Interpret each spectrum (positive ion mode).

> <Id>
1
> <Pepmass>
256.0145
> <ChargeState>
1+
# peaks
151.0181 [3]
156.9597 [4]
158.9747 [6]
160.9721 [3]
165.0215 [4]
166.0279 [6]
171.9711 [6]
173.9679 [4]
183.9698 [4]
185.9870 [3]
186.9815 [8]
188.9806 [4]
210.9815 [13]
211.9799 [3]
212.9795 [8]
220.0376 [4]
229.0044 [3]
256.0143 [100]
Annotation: Main product ions: 186.9815 C7H5Cl2N2+, 171.9711 C7H4Cl2N+, 165.0215 C8H6ClN2+. [M+H]+ of lamotrigine (C9H7Cl2N5); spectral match. c1(-c2nnc(N)nc2N)cccc(Cl)c1Cl Regioisomers cannot be ruled out by MS2. Elutes at 171 s.

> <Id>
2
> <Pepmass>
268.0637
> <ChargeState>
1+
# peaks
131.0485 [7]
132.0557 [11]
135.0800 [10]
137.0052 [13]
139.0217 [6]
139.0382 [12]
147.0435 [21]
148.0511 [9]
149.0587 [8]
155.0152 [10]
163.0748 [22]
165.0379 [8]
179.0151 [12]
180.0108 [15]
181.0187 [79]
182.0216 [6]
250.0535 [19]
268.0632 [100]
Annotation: The ion is C12H14NO4S+. Estimated probability 0.91. Elutes at 174 s.

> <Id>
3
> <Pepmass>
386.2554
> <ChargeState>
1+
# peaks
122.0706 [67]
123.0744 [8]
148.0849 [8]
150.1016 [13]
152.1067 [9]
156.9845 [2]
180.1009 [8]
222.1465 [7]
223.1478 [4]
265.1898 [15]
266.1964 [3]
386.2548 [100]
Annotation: Peaks explained: 265.1898 C15H25N2O2+, 122.0706 C6H8N3+. [M+H]+ of buspirone (C21H31N5O2); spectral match. O=C1CC2(CCCC2)CC(=O)N1CCCCN1CCN(c2ncccn2)CC1. Elutes at 224 s.

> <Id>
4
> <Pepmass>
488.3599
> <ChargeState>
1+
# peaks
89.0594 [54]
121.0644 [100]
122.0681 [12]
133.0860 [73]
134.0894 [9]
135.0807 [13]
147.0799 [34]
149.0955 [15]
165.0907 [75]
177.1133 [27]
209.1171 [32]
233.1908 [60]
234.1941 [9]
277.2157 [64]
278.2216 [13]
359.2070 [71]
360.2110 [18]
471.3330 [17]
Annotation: The ion is C26H50NO7+. Estimated probability 1.00. Elutes at 401 s.

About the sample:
Source: Homo sapiens
Instrument: maXis
Preparation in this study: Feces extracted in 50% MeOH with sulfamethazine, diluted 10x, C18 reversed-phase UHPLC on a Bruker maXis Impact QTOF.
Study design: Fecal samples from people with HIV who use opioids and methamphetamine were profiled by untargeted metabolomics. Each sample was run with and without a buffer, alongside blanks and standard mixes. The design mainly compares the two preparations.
Extract: 50% methanol
Method: C18 RP-UHPLC, Bruker maXis Impact
Treatment: no buffer
Clinical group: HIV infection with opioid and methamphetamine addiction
Material: feces
Project: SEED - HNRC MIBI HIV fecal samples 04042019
